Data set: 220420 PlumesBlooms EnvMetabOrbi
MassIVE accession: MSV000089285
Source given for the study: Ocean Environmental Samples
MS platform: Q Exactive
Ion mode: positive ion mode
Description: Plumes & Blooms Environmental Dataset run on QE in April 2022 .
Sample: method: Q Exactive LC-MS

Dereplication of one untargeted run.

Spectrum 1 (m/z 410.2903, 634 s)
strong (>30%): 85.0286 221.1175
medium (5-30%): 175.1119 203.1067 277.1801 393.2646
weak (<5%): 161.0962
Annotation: Likely formula C23H36O5 ([M+NH4]+, ion C23H40NO5+).
Fragment ions: 393.2646 C23H37O5+ (loss of NH3) | 277.1801 C17H25O3+ (loss of C6H15NO2) | 221.1175 C13H17O3+ (loss of C10H23NO2) | 203.1067 C13H15O2+ | 175.1119 C12H15O+ | 161.0962 C11H13O+ | 85.0286 C4H5O2+

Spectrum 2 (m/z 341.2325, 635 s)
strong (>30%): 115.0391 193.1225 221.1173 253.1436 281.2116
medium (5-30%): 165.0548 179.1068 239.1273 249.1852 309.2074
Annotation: Likely formula C19H32O5 ([M+H]+, ion C19H33O5+).
Fragment ions: 281.2116 C17H29O3+ (loss of C2H4O2) | 253.1436 C14H21O4+ (loss of C5H12O) | 249.1852 C16H25O2+ (loss of C3H8O3) | 239.1273 C13H19O4+ (loss of C6H14O) | 193.1225 C12H17O2+ (loss of C7H16O3) | 179.1068 C11H15O2+ (loss of C8H18O3) | 165.0548 C9H9O3+ (loss of C10H24O2) | 115.0391 C5H7O3+

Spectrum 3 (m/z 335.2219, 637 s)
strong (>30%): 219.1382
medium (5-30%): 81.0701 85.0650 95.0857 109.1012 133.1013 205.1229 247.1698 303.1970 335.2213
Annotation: Likely formula C20H30O4 ([M+H]+, ion C20H31O4+).
Fragment ions: 335.2213 C20H31O4+ (precursor) | 247.1698 C16H23O2+ (loss of C4H8O2) | 219.1382 C14H19O2+ (loss of C6H12O2) | 205.1229 C13H17O2+ (loss of C7H14O2) | 133.1013 C10H13+ | 109.1012 C8H13+ | 95.0857 C7H11+ | 85.0650 C5H9O+ | 81.0701 C6H9+

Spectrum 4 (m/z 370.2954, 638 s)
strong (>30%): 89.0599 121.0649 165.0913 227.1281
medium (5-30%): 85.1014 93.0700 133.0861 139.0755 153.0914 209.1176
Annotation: Likely formula C21H36O4 ([M+NH4]+, ion C21H40NO4+). Likely class: Phenol ethers.
Fragment ions: 227.1281 C12H19O4+ (loss of C9H21N) | 165.0913 C10H13O2+ | 153.0914 C9H13O2+ | 139.0755 C8H11O2+ | 121.0649 C8H9O+ | 93.0700 C7H9+ | 85.1014 C6H13+
Ranked candidates for C21H36O4 [M+NH4]+: CCCCCCC(C)(C)c1ccc(OCCOCCOCCO)cc1: 29% | other: 71%

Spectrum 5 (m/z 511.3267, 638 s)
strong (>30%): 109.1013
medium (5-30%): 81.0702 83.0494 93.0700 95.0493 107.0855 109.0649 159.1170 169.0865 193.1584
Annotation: Likely formula C28H46O8 ([M+H]+, ion C28H47O8+).
Fragment ions: 193.1584 C13H21O+ | 169.0865 C9H13O3+ | 159.1170 C12H15+ | 109.1013 C8H13+ | 109.0649 C7H9O+ | 107.0855 C8H11+ | 95.0493 C6H7O+ | 93.0700 C7H9+ | 83.0494 C5H7O+ | 81.0702 C6H9+

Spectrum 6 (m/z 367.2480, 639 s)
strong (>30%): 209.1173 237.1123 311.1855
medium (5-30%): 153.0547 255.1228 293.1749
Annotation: Ion formula probably C21H35O5+.
Fragment ions: 311.1855 C17H27O5+ (loss of C4H8) | 293.1749 C17H25O4+ (loss of C4H10O) | 255.1228 C13H19O5+ (loss of C8H16) | 237.1123 C13H17O4+ (loss of C8H18O) | 209.1173 C12H17O3+ (loss of C9H18O2) | 153.0547 C8H9O3+

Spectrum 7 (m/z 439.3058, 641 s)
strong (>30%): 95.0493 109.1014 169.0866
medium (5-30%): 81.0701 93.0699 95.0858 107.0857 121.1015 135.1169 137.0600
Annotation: Likely formula C25H42O6 ([M+H]+, ion C25H43O6+).
Fragment ions: 169.0866 C9H13O3+ | 137.0600 C8H9O2+ | 135.1169 C10H15+ | 121.1015 C9H13+ | 109.1014 C8H13+ | 107.0857 C8H11+ | 95.0858 C7H11+ | 95.0493 C6H7O+ | 93.0699 C7H9+ | 81.0701 C6H9+

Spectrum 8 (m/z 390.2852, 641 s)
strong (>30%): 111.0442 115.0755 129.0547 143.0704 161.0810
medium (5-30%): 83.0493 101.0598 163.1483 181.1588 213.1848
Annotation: Likely formula C20H36O6 ([M+NH4]+, ion C20H40NO6+).
Fragment ions: 213.1848 C13H25O2+ (loss of C7H15NO4) | 181.1588 C12H21O+ | 163.1483 C12H19+ | 161.0810 C7H13O4+ | 143.0704 C7H11O3+ | 129.0547 C6H9O3+ | 115.0755 C6H11O2+ | 111.0442 C6H7O2+ | 101.0598 C5H9O2+ | 83.0493 C5H7O+
